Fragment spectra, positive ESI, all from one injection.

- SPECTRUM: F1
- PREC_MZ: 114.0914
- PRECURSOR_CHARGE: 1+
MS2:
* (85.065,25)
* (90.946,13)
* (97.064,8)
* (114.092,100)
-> Ion formula C6H12NO+; adduct and structure open. Estimated probability 0.99. Retention time: 2.0 min.
Peak assignments: 114.092 = C6H12NO+ (precursor); 97.064 = C6H9O+ (loss of NH3); 85.065 = C5H9O+ (loss of CH3N)

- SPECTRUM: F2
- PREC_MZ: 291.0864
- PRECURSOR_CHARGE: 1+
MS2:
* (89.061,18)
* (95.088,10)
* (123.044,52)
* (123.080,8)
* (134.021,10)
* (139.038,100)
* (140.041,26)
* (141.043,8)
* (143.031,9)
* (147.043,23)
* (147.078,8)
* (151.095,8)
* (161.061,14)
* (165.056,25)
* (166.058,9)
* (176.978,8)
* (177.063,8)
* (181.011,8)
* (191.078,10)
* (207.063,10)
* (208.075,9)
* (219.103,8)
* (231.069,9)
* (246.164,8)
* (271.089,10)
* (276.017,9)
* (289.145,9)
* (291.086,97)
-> Ion formula C15H15O6+; adduct and structure open. Likely class: Flavonoids. Estimated probability 1.00. Retention time: 2.2 min.
Ranked candidates for C15H14O6 [M+H]+: epicatechin, Oc1cc(O)c2c(c1)OC(c1ccc(O)c(O)c1)C(O)C2 0.24; 2-(2,3-dihydroxyphenyl)-3,4-dihydro-2H-chromene-3,5,7-triol, Oc1cc(O)c2c(c1)OC(c1cccc(O)c1O)C(O)C2 0.05; not listed 0.71
Peak assignments: 291.086 = C15H15O6+ (precursor); 161.061 = C10H9O2+ (loss of C5H6O4); 139.038 = C7H7O3+ (loss of C8H8O3); 123.080 = C8H11O+ (loss of C7H4O5); 123.044 = C7H7O2+ (loss of C8H8O4)

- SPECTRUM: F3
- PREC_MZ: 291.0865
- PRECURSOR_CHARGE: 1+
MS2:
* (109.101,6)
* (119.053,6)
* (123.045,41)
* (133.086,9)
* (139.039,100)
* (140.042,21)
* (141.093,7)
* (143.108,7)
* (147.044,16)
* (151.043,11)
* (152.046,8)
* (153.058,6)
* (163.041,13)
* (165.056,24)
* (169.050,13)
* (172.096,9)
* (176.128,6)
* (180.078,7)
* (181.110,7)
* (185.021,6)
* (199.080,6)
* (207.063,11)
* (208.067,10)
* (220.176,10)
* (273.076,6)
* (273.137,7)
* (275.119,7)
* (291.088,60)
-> Ion formula C15H15O6+; adduct and structure open. Estimated probability 1.00. Retention time: 2.2 min.
Ranked candidates for C15H14O6 [M+H]+: epicatechin, Oc1cc(O)c2c(c1)OC(c1ccc(O)c(O)c1)C(O)C2 0.24; O=C1C=CC(C2Oc3cc(O)cc(O)c3CC2O)CC1=O 0.06; Robinetinidol, Oc1ccc2c(c1)OC(c1cc(O)c(O)c(O)c1)C(O)C2 0.04; 2-(2,3-dihydroxyphenyl)-3,4-dihydro-2H-chromene-3,5,7-triol, Oc1cc(O)c2c(c1)OC(c1cccc(O)c1O)C(O)C2 0.04; not listed 0.62
Peak assignments: 291.088 = C15H15O6+ (precursor); 273.076 = C15H13O5+ (loss of H2O); 169.050 = C8H9O4+ (loss of C7H6O2); 147.044 = C9H7O2+ (loss of C6H8O4); 139.039 = C7H7O3+ (loss of C8H8O3); 123.045 = C7H7O2+ (loss of C8H8O4)

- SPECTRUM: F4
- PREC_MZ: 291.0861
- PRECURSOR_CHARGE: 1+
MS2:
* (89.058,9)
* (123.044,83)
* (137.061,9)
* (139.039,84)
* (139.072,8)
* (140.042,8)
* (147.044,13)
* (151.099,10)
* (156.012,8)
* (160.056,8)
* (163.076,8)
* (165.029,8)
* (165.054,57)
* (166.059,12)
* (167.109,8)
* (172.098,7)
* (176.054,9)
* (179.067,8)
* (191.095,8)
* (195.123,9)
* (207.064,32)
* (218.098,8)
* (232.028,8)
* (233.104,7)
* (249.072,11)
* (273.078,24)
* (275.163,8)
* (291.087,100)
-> Ion formula C15H15O6+; adduct and structure open. Likely class: Flavonoids. Estimated probability 1.00. Retention time: 2.2 min.
Ranked candidates for C15H14O6 [M+H]+: epicatechin, Oc1cc(O)c2c(c1)OC(c1ccc(O)c(O)c1)C(O)C2 0.24; 3`,4,4`,5,7-Pentahydroxyflavan, Oc1cc(O)c2c(c1)OC(c1ccc(O)c(O)c1)CC2O 0.06; 2-(2,3-dihydroxyphenyl)-3,4-dihydro-2H-chromene-3,5,7-triol, Oc1cc(O)c2c(c1)OC(c1cccc(O)c1O)C(O)C2 0.05; not listed 0.65
Peak assignments: 291.087 = C15H15O6+ (precursor); 207.064 = C11H11O4+ (loss of C4H4O2); 165.054 = C9H9O3+ (loss of C6H6O3); 163.076 = C10H11O2+ (loss of C5H4O4); 147.044 = C9H7O2+ (loss of C6H8O4); 139.039 = C7H7O3+ (loss of C8H8O3); 137.061 = C8H9O2+ (loss of C7H6O4); 123.044 = C7H7O2+ (loss of C8H8O4)

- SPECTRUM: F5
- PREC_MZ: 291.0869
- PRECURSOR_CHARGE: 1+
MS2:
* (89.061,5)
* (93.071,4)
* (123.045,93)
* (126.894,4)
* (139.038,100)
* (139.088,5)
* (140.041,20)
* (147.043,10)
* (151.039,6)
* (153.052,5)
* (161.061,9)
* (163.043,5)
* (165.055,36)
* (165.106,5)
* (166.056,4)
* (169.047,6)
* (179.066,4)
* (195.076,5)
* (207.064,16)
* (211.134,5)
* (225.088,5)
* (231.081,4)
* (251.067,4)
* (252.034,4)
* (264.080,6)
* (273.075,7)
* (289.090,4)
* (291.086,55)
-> C15H14O6, [M+H]+: epicatechin or an isomer (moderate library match). Oc1cc(O)c2c(c1)OC(c1ccc(O)c(O)c1)C(O)C2 The isomer 3`,4,4`,5,7-Pentahydroxyflavan (Oc1cc(O)c2c(c1)OC(c1ccc(O)c(O)c1)CC2O) fits about as well. Class: Phenylpropanoids and polyketides > Flavonoids. Retention time: 2.3 min.
Peak assignments: 291.086 = C15H15O6+ (precursor); 273.075 = C15H13O5+ (loss of H2O); 207.064 = C11H11O4+ (loss of C4H4O2); 165.055 = C9H9O3+ (loss of C6H6O3); 161.061 = C10H9O2+ (loss of C5H6O4); 151.039 = C8H7O3+ (loss of C7H8O3); 147.043 = C9H7O2+ (loss of C6H8O4); 139.038 = C7H7O3+ (loss of C8H8O3); 123.045 = C7H7O2+ (loss of C8H8O4)

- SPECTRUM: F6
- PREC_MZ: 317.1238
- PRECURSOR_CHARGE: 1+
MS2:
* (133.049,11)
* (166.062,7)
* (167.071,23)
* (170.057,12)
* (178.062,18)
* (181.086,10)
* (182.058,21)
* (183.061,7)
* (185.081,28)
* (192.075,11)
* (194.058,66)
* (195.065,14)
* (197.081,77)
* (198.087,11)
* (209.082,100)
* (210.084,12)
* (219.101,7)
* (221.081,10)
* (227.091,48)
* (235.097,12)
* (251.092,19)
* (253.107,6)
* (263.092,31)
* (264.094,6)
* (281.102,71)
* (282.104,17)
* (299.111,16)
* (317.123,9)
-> Ion formula C14H21O8+; adduct and structure open. Estimated probability 1.00. Retention time: 2.6 min.
Peak assignments: 317.123 = C14H21O8+ (precursor); 299.111 = C14H19O7+ (loss of H2O); 281.102 = C14H17O6+ (loss of 2 H2O); 263.092 = C14H15O5+ (loss of 3 H2O); 253.107 = C13H17O5+ (loss of CH2O2 + H2O); 251.092 = C13H15O5+ (loss of CH6O3); 235.097 = C13H15O4+ (loss of CH6O4); 227.091 = C11H15O5+ (loss of C3H6O3); 221.081 = C12H13O4+ (loss of C2H8O4); 219.101 = C13H15O3+ (loss of CH6O5); 209.082 = C11H13O4+ (loss of C3H8O4); 197.081 = C10H13O4+ (loss of C4H8O4); 195.065 = C10H11O4+ (loss of C4H10O4); 194.058 = C10H10O4+•; 185.081 = C9H13O4+ (loss of C5H8O4); 182.058 = C9H10O4+•; 181.086 = C10H13O3+ (loss of C4H8O5); 178.062 = C10H10O3+•; 170.057 = C8H10O4+•; 167.071 = C9H11O3+ (loss of C5H10O5); 133.049 = C5H9O4+ (loss of C9H12O4)

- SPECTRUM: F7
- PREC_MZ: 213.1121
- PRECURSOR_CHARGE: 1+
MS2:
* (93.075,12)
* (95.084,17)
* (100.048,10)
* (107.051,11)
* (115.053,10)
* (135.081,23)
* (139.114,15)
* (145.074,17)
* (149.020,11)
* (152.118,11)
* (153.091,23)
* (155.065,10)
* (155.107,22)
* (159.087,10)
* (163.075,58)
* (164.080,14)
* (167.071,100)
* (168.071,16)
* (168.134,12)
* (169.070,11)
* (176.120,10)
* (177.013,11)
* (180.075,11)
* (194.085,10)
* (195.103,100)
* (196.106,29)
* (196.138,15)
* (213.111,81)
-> Ion formula C11H17O4+; adduct and structure open. Estimated probability 0.97. Retention time: 2.6 min.
Ranked candidates for C11H16O4 [M+H]+: 4-(3-hydroxypropyl)-2,6-dimethoxyphenol, COc1cc(CCCO)cc(OC)c1O 0.15; 5-(2-hydroxypropyl)-2,4-dimethoxyphenol, COc1cc(OC)c(CC(C)O)cc1O 0.04; CCC(O)c1cc(OC)c(O)c(OC)c1 0.04; 5-(3-Hydroxypropyl)-2,3-dimethoxyphenol, COc1cc(CCCO)cc(O)c1OC 0.03; not listed 0.74
Peak assignments: 213.111 = C11H17O4+ (precursor); 195.103 = C11H15O3+ (loss of H2O); 167.071 = C9H11O3+ (loss of C2H6O); 163.075 = C10H11O2+ (loss of CH6O2); 155.107 = C9H15O2+ (loss of C2H2O2); 153.091 = C9H13O2+ (loss of C2H4O2); 135.081 = C9H11O+ (loss of C2H6O3); 115.053 = C9H7+ (loss of C2H10O4)

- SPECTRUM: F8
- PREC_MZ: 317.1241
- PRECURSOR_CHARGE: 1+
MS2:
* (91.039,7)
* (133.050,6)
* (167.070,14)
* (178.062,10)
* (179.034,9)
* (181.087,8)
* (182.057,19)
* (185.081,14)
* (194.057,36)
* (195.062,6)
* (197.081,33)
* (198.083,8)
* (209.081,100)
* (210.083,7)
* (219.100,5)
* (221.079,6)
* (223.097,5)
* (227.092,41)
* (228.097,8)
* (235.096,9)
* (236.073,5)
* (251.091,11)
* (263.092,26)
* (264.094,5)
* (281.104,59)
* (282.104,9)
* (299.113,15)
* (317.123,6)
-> Likely formula C14H20O8 ([M+H]+, ion C14H21O8+). Estimated probability 0.99. Retention time: 2.6 min.
Peak assignments: 317.123 = C14H21O8+ (precursor); 299.113 = C14H19O7+ (loss of H2O); 281.104 = C14H17O6+ (loss of 2 H2O); 263.092 = C14H15O5+ (loss of 3 H2O); 251.091 = C13H15O5+ (loss of CH6O3); 235.096 = C13H15O4+ (loss of CH6O4); 227.092 = C11H15O5+ (loss of C3H6O3); 223.097 = C12H15O4+ (loss of C2H6O4); 209.081 = C11H13O4+ (loss of C3H8O4); 197.081 = C10H13O4+ (loss of C4H8O4); 194.057 = C10H10O4+•; 185.081 = C9H13O4+ (loss of C5H8O4); 182.057 = C9H10O4+•; 181.087 = C10H13O3+ (loss of C4H8O5); 167.070 = C9H11O3+ (loss of C5H10O5); 133.050 = C5H9O4+ (loss of C9H12O4); 91.039 = C3H7O3+

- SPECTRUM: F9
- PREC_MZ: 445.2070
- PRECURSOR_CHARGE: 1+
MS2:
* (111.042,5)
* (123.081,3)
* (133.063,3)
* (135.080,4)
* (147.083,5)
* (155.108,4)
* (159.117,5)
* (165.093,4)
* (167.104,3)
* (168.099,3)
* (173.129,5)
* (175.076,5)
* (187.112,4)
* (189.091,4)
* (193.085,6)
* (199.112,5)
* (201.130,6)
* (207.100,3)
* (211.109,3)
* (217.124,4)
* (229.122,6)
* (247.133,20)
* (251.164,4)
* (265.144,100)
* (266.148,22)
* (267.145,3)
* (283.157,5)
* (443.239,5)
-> Level 3: C21H32O10 | [M+H]+ | CC(C=CC1(O)C2(C)COC1(C)CC(OC1OC(CO)C(O)C(O)C1O)C2)=CC(=O)O or isomer. Belongs to Lipids and lipid-like molecules / Prenol lipids. Retention time: 2.7 min.
Peak assignments: 265.144 = C15H21O4+ (loss of C6H12O6); 247.133 = C15H19O3+ (loss of C6H14O7); 229.122 = C15H17O2+; 217.124 = C14H17O2+; 199.112 = C14H15O+; 193.085 = C11H13O3+; 189.091 = C12H13O2+; 187.112 = C13H15O+; 175.076 = C11H11O2+; 159.117 = C12H15+; 135.080 = C9H11O+; 123.081 = C8H11O+

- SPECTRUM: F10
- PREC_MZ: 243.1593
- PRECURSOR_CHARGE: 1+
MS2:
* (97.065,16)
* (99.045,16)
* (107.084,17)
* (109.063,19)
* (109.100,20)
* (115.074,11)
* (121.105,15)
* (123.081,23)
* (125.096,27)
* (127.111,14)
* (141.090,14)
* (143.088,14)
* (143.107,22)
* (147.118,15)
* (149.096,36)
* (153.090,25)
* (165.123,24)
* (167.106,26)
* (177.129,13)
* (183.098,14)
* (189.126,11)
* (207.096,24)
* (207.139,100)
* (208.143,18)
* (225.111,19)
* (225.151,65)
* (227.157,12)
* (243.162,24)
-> Likely formula C13H22O4 ([M+H]+, ion C13H23O4+). Estimated probability 0.91. Retention time: 2.8 min.
Peak assignments: 207.139 = C13H19O2+ (loss of 2 H2O); 167.106 = C10H15O2+ (loss of C3H8O2); 153.090 = C9H13O2+ (loss of C4H10O2); 149.096 = C10H13O+ (loss of C3H10O3); 147.118 = C11H15+ (loss of C2H8O4); 143.107 = C8H15O2+ (loss of C5H8O2); 127.111 = C8H15O+ (loss of C5H8O3); 125.096 = C8H13O+ (loss of C5H10O3); 123.081 = C8H11O+ (loss of C5H12O3); 99.045 = C5H7O2+ (loss of C8H16O2); 97.065 = C6H9O+ (loss of C7H14O3)

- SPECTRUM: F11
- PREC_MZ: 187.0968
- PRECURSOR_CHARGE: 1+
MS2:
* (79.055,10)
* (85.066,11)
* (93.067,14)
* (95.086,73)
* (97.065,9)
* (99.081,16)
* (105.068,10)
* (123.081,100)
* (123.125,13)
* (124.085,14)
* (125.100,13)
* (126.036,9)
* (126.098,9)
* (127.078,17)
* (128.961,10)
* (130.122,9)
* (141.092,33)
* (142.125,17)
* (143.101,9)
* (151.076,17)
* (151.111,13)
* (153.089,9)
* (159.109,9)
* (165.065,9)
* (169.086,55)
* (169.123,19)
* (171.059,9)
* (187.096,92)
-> Ion formula C9H15O4+; adduct and structure open. Estimated probability 0.99. Retention time: 2.8 min.
Peak assignments: 187.096 = C9H15O4+ (precursor); 169.086 = C9H13O3+ (loss of H2O); 151.076 = C9H11O2+ (loss of 2 H2O); 141.092 = C8H13O2+ (loss of CH2O2); 123.081 = C8H11O+ (loss of CH2O2 + H2O); 99.081 = C6H11O+ (loss of C3H4O3); 97.065 = C6H9O+ (loss of C3H6O3); 95.086 = C7H11+ (loss of C2H4O4)

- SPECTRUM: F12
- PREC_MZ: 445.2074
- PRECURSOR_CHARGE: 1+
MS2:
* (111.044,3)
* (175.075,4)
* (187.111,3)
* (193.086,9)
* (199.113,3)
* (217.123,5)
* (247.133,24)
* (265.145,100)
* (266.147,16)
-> C21H32O10, [M+H]+, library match (level 2). SMILES CC(C=CC1(O)C2(C)COC1(C)CC(OC1OC(CO)C(O)C(O)C1O)C2)=CC(=O)O Isomers are not excluded. Class: Prenol lipids. Retention time: 2.9 min.
Peak assignments: 265.145 = C15H21O4+ (loss of C6H12O6); 247.133 = C15H19O3+ (loss of C6H14O7); 217.123 = C14H17O2+; 199.113 = C14H15O+; 193.086 = C11H13O3+; 187.111 = C13H15O+; 111.044 = C6H7O2+

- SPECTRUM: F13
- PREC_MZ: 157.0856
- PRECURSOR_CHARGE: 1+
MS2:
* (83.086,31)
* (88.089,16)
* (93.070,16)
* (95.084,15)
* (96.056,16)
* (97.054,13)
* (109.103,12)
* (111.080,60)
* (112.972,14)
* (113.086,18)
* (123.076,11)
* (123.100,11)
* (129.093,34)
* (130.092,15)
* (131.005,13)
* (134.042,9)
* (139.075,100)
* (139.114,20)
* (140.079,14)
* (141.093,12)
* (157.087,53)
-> Ion formula C8H13O3+; adduct and structure open. Estimated probability 0.91. Retention time: 3.0 min.
Peak assignments: 157.087 = C8H13O3+ (precursor); 139.075 = C8H11O2+ (loss of H2O); 111.080 = C7H11O+ (loss of CH2O2); 93.070 = C7H9+ (loss of CH2O2 + H2O); 83.086 = C6H11+ (loss of C2H2O3)

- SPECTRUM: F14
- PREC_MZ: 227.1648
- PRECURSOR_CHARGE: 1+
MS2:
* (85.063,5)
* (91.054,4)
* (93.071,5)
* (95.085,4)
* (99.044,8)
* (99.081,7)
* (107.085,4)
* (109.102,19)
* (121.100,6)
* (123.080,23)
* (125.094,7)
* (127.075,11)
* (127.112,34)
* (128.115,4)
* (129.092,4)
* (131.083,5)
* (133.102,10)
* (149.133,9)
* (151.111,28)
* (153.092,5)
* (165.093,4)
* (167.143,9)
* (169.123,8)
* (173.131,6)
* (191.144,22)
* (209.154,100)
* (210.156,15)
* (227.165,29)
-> Ion formula C13H23O3+; adduct and structure open. Estimated probability 1.00. Retention time: 3.1 min.
Peak assignments: 227.165 = C13H23O3+ (precursor); 209.154 = C13H21O2+ (loss of H2O); 191.144 = C13H19O+ (loss of 2 H2O); 169.123 = C10H17O2+ (loss of C3H6O); 167.143 = C11H19O+ (loss of C2H4O2); 151.111 = C10H15O+ (loss of C3H8O2); 149.133 = C11H17+ (loss of C2H6O3); 133.102 = C10H13+ (loss of C3H10O3); 129.092 = C7H13O2+ (loss of C6H10O); 127.112 = C8H15O+ (loss of C5H8O2); 127.075 = C7H11O2+ (loss of C6H12O); 123.080 = C8H11O+ (loss of C5H12O2); 109.102 = C8H13+ (loss of C5H10O3); 107.085 = C8H11+ (loss of C5H12O3); 99.081 = C6H11O+ (loss of C7H12O2); 99.044 = C5H7O2+ (loss of C8H16O); 93.071 = C7H9+ (loss of C6H14O3); 91.054 = C7H7+ (loss of C6H16O3)

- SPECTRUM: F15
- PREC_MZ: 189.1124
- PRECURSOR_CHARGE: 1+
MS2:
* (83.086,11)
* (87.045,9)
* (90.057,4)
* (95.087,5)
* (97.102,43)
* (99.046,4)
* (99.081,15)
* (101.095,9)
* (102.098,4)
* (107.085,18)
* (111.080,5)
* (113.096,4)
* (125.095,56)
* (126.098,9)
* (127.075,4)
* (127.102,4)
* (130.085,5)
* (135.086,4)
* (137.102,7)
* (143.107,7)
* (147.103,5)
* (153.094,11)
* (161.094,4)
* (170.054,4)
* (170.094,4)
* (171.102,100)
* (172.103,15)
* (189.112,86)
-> Formula C9H16O4, ion [M+H]+. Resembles Azelaic acid (O=C(O)CCCCCCCC(=O)O) but not peak for peak; possibly an isomer. Shorthand FA 9:1;O2. Belongs to Lipids and lipid-like molecules / Fatty Acyls. Retention time: 3.3 min.
Peak assignments: 189.112 = C9H17O4+ (precursor); 171.102 = C9H15O3+ (loss of H2O); 143.107 = C8H15O2+ (loss of CH2O2); 125.095 = C8H13O+ (loss of CH2O2 + H2O); 107.085 = C8H11+ (loss of CH6O4); 101.095 = C6H13O+ (loss of C3H4O3); 97.102 = C7H13+ (loss of C2H4O4); 83.086 = C6H11+ (loss of C3H6O4)

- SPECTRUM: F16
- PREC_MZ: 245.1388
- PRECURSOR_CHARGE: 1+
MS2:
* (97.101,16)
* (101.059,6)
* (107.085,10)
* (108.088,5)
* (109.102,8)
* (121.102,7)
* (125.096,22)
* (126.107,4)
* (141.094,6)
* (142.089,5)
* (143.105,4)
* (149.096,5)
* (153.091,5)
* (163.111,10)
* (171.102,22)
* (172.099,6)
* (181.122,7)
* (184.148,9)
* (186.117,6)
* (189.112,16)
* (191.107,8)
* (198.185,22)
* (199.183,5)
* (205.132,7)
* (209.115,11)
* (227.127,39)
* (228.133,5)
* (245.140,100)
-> Ion formula C12H21O5+; adduct and structure open. Estimated probability 0.94. Retention time: 3.3 min.
Peak assignments: 245.140 = C12H21O5+ (precursor); 227.127 = C12H19O4+ (loss of H2O); 191.107 = C12H15O2+ (loss of 3 H2O); 189.112 = C9H17O4+ (loss of C3H4O); 181.122 = C11H17O2+ (loss of CH2O2 + H2O); 171.102 = C9H15O3+ (loss of C3H6O2); 163.111 = C11H15O+ (loss of CH6O4); 153.091 = C9H13O2+ (loss of C3H8O3); 149.096 = C10H13O+ (loss of C2H8O4); 125.096 = C8H13O+ (loss of C4H8O4); 121.102 = C9H13+ (loss of C3H8O5); 109.102 = C8H13+ (loss of C4H8O5); 107.085 = C8H11+ (loss of C4H10O5); 101.059 = C5H9O2+ (loss of C7H12O3); 97.101 = C7H13+ (loss of C5H8O5)

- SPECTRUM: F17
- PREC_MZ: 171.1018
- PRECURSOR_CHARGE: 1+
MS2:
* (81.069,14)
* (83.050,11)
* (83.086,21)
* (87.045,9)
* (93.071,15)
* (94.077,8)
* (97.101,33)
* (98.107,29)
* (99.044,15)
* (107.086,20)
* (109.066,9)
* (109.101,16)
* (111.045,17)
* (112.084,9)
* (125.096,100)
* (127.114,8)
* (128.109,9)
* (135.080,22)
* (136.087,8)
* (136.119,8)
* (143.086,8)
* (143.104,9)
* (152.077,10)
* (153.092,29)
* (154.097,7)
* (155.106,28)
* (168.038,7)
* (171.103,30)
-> Ion formula C9H15O3+; adduct and structure open. Estimated probability 0.99. Retention time: 3.4 min.
Peak assignments: 171.103 = C9H15O3+ (precursor); 153.092 = C9H13O2+ (loss of H2O); 135.080 = C9H11O+ (loss of 2 H2O); 125.096 = C8H13O+ (loss of CH2O2); 111.045 = C6H7O2+ (loss of C3H8O); 109.101 = C8H13+ (loss of CH2O3); 109.066 = C7H9O+ (loss of C2H6O2); 107.086 = C8H11+ (loss of CH2O2 + H2O); 99.044 = C5H7O2+ (loss of C4H8O); 97.101 = C7H13+ (loss of C2H2O3); 93.071 = C7H9+ (loss of C2H6O3); 83.086 = C6H11+ (loss of C3H4O3)

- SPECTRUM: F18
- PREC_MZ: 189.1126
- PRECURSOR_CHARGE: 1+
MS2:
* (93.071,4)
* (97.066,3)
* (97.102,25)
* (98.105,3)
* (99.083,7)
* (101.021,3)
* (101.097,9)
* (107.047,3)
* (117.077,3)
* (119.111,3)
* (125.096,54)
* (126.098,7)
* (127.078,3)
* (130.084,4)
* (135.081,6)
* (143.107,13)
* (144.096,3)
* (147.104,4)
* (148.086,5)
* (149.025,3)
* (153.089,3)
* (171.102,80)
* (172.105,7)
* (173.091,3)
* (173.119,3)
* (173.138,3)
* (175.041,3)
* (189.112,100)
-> C9H16O4, [M+H]+: Azelaic acid or an isomer (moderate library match). O=C(O)CCCCCCCC(=O)O. Compound class: Fatty Acyls. Possibly an in-source product of F16. Retention time: 3.4 min.
Peak assignments: 189.112 = C9H17O4+ (precursor); 171.102 = C9H15O3+ (loss of H2O); 143.107 = C8H15O2+ (loss of CH2O2); 135.081 = C9H11O+ (loss of 3 H2O); 125.096 = C8H13O+ (loss of CH2O2 + H2O); 101.097 = C6H13O+ (loss of C3H4O3); 97.102 = C7H13+ (loss of C2H4O4); 97.066 = C6H9O+ (loss of C3H8O3); 93.071 = C7H9+ (loss of C2H8O4)

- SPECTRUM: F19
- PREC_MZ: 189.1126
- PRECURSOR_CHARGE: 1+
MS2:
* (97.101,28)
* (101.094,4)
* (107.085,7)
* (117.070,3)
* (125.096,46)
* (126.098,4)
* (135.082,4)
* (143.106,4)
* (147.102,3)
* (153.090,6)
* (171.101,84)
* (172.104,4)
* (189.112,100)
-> Level 2: Azelaic acid | C9H16O4 | [M+H]+ | O=C(O)CCCCCCCC(=O)O. (Lipids and lipid-like molecules > Fatty Acyls). Retention time: 3.4 min.
Peak assignments: 189.112 = C9H17O4+ (precursor); 171.101 = C9H15O3+ (loss of H2O); 153.090 = C9H13O2+ (loss of 2 H2O); 143.106 = C8H15O2+ (loss of CH2O2); 135.082 = C9H11O+ (loss of 3 H2O); 125.096 = C8H13O+ (loss of CH2O2 + H2O); 117.070 = C9H9+ (loss of H8O4); 107.085 = C8H11+ (loss of CH6O4); 97.101 = C7H13+ (loss of C2H4O4)

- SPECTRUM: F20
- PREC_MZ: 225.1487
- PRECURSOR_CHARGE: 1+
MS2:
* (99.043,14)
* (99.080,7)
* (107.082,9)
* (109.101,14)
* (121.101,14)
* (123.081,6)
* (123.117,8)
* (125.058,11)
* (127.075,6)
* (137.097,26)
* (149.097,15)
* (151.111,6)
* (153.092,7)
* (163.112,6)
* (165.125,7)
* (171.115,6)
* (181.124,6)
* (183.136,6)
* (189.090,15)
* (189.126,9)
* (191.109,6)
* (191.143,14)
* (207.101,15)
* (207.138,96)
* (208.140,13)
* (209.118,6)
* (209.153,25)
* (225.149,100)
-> Ion formula C13H21O3+; adduct and structure open. Estimated probability 1.00. Retention time: 3.4 min.
Peak assignments: 225.149 = C13H21O3+ (precursor); 209.118 = C12H17O3+ (loss of CH4); 207.138 = C13H19O2+ (loss of H2O); 163.112 = C11H15O+ (loss of C2H6O2); 153.092 = C9H13O2+ (loss of C4H8O); 151.111 = C10H15O+ (loss of C3H6O2); 137.097 = C9H13O+ (loss of C4H8O2); 127.075 = C7H11O2+ (loss of C6H10O); 123.117 = C9H15+ (loss of C4H6O3); 123.081 = C8H11O+ (loss of C5H10O2); 121.101 = C9H13+ (loss of C4H8O3); 109.101 = C8H13+ (loss of C5H8O3); 99.080 = C6H11O+ (loss of C7H10O2); 99.043 = C5H7O2+ (loss of C8H14O)

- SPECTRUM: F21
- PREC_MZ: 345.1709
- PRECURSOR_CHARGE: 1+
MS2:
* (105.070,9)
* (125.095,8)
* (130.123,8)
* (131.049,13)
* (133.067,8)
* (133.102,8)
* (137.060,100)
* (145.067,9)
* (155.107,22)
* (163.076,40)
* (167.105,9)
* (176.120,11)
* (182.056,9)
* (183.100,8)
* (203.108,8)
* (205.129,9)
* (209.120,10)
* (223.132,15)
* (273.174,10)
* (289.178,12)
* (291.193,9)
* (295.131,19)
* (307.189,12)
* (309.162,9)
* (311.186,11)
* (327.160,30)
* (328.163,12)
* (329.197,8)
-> Ion formula C20H25O5+; adduct and structure open. Estimated probability 1.00. Retention time: 3.5 min.
Ranked candidates: Secoisolariciresinol, COc1cc(CC(CO)C(CO)Cc2ccc(O)c(OC)c2)ccc1O as [M+H-H2O]+ 0.24; 3,4-Divanillyltetrahydrofuran, COc1cc(CC2COCC2Cc2ccc(O)c(OC)c2)ccc1O as [M+H]+ 0.08; not listed 0.68
Peak assignments: 327.160 = C20H23O4+ (loss of H2O); 223.132 = C13H19O3+ (loss of C7H6O2); 203.108 = C13H15O2+ (loss of C7H10O3); 176.120 = C12H16O+•; 163.076 = C10H11O2+ (loss of C10H14O3); 155.107 = C9H15O2+ (loss of C11H10O3); 137.060 = C8H9O2+; 133.102 = C10H13+; 131.049 = C9H7O+; 125.095 = C8H13O+; 105.070 = C8H9+

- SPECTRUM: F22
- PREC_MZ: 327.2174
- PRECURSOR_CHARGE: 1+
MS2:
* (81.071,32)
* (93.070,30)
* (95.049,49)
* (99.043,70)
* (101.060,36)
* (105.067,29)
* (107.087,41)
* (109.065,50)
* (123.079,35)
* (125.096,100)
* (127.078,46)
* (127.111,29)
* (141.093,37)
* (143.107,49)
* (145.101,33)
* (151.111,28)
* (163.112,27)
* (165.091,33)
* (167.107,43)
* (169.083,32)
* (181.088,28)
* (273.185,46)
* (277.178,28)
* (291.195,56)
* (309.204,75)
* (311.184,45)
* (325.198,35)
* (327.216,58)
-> Ion formula C18H31O5+; adduct and structure open. Estimated probability 0.97. Retention time: 3.6 min.
Peak assignments: 327.216 = C18H31O5+ (precursor); 311.184 = C17H27O5+ (loss of CH4); 309.204 = C18H29O4+ (loss of H2O); 291.195 = C18H27O3+ (loss of 2 H2O); 273.185 = C18H25O2+ (loss of 3 H2O); 167.107 = C10H15O2+ (loss of C8H16O3); 165.091 = C10H13O2+ (loss of C8H18O3); 163.112 = C11H15O+ (loss of C7H16O4); 151.111 = C10H15O+ (loss of C8H16O4); 145.101 = C11H13+ (loss of C7H18O5); 143.107 = C8H15O2+ (loss of C10H16O3); 127.111 = C8H15O+; 125.096 = C8H13O+; 109.065 = C7H9O+; 101.060 = C5H9O2+; 99.043 = C5H7O2+; 95.049 = C6H7O+; 93.070 = C7H9+

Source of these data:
Listed for the study as a whole: Homo sapiens, environmental samples
Instrument: maXis
Preparation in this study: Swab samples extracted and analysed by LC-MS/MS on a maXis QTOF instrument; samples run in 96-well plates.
Material: house wall surface
Data set: Amazon skin and environmental samples
Keywords: Amazon, skin, environment
